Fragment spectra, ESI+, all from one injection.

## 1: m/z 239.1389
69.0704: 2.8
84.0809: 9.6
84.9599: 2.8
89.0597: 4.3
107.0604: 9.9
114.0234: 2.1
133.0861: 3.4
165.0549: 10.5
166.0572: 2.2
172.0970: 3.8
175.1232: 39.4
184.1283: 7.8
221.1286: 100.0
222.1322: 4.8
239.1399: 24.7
Ion C12H19N2O3+, likely [M+H]+ of C12H18N2O3; structure open. Class: Carboxylic acids and derivatives. Retention time: 2.1 min.

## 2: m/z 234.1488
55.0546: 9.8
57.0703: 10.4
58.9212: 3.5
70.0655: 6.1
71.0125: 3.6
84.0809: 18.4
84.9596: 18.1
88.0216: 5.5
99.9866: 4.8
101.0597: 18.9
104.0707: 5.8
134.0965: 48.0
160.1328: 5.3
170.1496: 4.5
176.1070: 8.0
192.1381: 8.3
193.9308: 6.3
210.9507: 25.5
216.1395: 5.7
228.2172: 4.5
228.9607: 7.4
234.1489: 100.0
Composition C14H20NO2+; not identified further. Retention time: 2.2 min.

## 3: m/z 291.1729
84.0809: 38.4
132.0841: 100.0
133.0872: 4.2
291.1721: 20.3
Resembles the [M+H]+ spectrum of Met-Leu (CSCCC(N)C(=O)NC(CC(C)C)C(=O)O, m/z 263.1424); the precursor differs by +C2H4. Formula C13H26N2O3S, [M+H]+. The link is tentative. Retention time: 2.2 min.

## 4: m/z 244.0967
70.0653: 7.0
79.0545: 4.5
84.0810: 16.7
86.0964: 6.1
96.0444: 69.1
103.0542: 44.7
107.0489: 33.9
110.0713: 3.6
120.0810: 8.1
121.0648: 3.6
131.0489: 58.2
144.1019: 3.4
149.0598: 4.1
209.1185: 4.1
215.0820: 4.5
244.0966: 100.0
Tentative composition C14H14NO3+. Retention time: 2.2 min.
Chance of each structure for C14H14NO3 [M]+: 2-(3-hydroxypyridin-1-ium-1-yl)-3-phenylpropanoate, O=C(O)C(Cc1ccccc1)[n+]1cccc(O)c1 (0.30); something else (0.70)

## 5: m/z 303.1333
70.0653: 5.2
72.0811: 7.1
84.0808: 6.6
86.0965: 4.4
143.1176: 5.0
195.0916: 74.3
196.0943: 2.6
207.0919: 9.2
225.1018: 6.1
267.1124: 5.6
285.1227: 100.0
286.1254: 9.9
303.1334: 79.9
Composition C16H19N2O4+; not identified further. Retention time: 2.2 min.
Chance of each structure for C16H18N2O4 [M+H]+: Aspergillspin B, OCC(O)C(O)CC(O)c1nccc2c1[nH]c1ccccc12 (0.39); something else (0.61)

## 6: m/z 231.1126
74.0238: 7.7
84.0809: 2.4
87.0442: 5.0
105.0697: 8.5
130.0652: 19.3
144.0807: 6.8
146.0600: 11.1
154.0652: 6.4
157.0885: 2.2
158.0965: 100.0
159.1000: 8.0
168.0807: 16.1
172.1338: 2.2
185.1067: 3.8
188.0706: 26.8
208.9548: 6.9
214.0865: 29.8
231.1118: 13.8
Tetrahydroharman-3-carboxylic acid, C13H14N2O2, [M+H]+, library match (level 2). SMILES CC1NC(C(=O)O)Cc2c1[nH]c1ccccc21 Isomers are not excluded. Class: Alkaloids and derivatives / Harmala alkaloids. Retention time: 2.2 min.

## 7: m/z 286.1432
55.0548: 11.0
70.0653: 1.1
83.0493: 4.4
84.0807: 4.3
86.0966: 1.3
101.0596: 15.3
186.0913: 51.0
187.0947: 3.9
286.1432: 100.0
Composition C17H20NO3+; not identified further. Retention time: 2.2 min.

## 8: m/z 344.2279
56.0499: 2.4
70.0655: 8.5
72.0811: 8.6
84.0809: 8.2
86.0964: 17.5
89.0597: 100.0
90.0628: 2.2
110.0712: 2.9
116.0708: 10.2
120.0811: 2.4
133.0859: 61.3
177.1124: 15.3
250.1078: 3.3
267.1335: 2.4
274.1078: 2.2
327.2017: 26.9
heptaethylene glycol, OCCOCCOCCOCCOCCOCCOCCO; C14H30O8, [M+NH4]+. No standard was run. Class: Organooxygen compounds. Retention time: 2.2 min.
Chance of each structure for C14H30O8 [M+NH4]+: heptaethylene glycol, OCCOCCOCCOCCOCCOCCOCCO (0.92); something else (0.08)

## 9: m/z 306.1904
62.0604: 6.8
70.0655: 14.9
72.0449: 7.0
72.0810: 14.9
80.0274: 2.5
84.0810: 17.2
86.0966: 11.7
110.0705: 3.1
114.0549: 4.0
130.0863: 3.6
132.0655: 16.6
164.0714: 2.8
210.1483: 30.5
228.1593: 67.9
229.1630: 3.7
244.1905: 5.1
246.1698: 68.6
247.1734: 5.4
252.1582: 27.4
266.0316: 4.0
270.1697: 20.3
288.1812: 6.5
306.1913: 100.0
Ion C14H28NO6+, likely [M+H]+ of C14H27NO6; structure open. Retention time: 2.3 min.

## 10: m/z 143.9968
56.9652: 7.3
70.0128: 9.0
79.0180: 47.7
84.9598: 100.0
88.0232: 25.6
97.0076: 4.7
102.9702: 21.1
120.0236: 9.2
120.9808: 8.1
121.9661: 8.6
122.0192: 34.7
Not annotated. Retention time: 2.3 min.

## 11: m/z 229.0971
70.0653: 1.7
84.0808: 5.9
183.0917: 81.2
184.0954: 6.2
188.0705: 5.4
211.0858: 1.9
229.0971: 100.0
Tentative composition C13H13N2O2+. Retention time: 2.3 min.
Chance of each structure for C13H12N2O2 [M+H]+: CC1=NC(C(=O)O)Cc2c1[nH]c1ccccc21 (0.32); something else (0.68)

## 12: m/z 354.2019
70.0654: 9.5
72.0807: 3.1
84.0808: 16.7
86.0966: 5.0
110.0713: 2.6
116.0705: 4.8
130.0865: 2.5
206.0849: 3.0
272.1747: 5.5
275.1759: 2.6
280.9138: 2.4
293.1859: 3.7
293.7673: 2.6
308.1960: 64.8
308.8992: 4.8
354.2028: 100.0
Formula C17H27N3O5 ([M+H]+), rings plus double bonds: 6. No structure assigned. Retention time: 2.3 min.

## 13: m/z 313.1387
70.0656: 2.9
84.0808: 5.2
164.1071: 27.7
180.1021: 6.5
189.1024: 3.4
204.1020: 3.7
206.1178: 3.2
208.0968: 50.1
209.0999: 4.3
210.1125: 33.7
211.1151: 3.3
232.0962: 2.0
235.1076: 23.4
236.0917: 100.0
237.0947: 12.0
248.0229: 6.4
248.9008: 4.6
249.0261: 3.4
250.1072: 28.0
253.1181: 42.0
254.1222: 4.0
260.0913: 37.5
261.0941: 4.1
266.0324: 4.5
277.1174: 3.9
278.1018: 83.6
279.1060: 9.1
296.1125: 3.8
Composition C14H21N2O6+; not identified further. Class: Carboxylic acids and derivatives. Retention time: 2.3 min.

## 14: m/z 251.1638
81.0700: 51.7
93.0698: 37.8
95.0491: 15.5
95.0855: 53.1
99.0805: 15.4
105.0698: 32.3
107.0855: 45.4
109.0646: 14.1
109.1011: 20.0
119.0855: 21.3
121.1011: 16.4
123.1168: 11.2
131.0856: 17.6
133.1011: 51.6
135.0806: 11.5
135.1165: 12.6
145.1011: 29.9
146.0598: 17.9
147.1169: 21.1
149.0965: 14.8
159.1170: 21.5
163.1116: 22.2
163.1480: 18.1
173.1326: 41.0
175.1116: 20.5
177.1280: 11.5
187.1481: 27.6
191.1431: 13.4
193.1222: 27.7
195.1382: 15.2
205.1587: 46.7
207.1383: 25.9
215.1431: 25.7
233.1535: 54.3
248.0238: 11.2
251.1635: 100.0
Composition C15H23O3+; not identified further. Retention time: 2.3 min.

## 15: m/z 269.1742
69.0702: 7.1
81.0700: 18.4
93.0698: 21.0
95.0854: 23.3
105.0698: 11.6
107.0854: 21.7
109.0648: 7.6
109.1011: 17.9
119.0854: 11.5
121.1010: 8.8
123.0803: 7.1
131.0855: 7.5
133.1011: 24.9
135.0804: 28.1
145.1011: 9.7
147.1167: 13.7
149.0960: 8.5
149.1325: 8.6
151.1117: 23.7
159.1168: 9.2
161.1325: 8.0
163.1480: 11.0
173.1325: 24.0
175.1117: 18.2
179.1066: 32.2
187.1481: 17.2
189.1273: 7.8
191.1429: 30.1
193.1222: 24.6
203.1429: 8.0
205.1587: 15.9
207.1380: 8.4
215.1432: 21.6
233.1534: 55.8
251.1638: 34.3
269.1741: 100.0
Ion C15H25O4+, likely [M+H]+ of C15H24O4; structure open. Retention time: 2.4 min.
Chance of each structure for C15H24O4 [M+H]+: Deoxydihydro-artemisinin, CC1CCC2C(C)C(O)OC3OC4(C)CCC1C32O4 (0.10); CC1CCC2C(C)COC3OC4(C)CCC1C32OO4 (0.03); something else (0.87)

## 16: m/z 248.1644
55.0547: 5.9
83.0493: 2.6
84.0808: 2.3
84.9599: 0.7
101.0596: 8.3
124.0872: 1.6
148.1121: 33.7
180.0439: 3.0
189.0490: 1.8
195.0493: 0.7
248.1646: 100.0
Composition C15H22NO2+; not identified further. Retention time: 2.4 min.

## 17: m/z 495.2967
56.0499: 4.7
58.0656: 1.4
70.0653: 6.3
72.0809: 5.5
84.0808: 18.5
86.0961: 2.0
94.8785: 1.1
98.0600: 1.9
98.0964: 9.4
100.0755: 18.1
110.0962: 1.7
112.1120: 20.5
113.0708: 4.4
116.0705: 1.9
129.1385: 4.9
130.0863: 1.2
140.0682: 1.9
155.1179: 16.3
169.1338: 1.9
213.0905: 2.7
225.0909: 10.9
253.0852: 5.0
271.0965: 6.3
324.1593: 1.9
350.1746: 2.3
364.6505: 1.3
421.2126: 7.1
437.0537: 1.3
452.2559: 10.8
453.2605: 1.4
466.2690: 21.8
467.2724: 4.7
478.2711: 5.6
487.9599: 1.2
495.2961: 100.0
Ion C28H39N4O4+, likely [M+H]+ of C28H38N4O4; structure open. Class: Macrolactams. Retention time: 2.5 min.
Chance of each structure for C28H38N4O4 [M+H]+: O=C1CC2NCCCNCCCCN(CCCN1)C(=O)CCc1ccc(O)c(c1)Oc1ccc2cc1 (in silico) (0.17); O=C1CC2NCCCNCCCCN(CCCN1)C(=O)C(Cc1ccc(O)cc1)c1cc2ccc1O (in silico) (0.03); something else (0.80)

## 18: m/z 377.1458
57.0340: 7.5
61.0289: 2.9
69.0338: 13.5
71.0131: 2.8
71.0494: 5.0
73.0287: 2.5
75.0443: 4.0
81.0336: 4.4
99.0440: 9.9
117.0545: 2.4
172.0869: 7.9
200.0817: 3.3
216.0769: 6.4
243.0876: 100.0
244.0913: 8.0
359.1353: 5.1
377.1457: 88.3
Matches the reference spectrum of Riboflavin. Formula C17H20N4O6, ion [M+H]+, structure c12cc(C)c(C)cc1nc1c(O)nc(=O)nc-1n2CC(O)C(O)C(O)CO. (Pteridines and derivatives). Retention time: 2.5 min.

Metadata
Sample origin: Mus musculus
Instrument: Q Exactive
Preparation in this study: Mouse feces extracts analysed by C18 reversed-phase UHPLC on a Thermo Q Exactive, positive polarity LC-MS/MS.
This injection: genotype: wild type; material: feces; medium: normal chow diet
Data set: SEED - Fpr1
Accession: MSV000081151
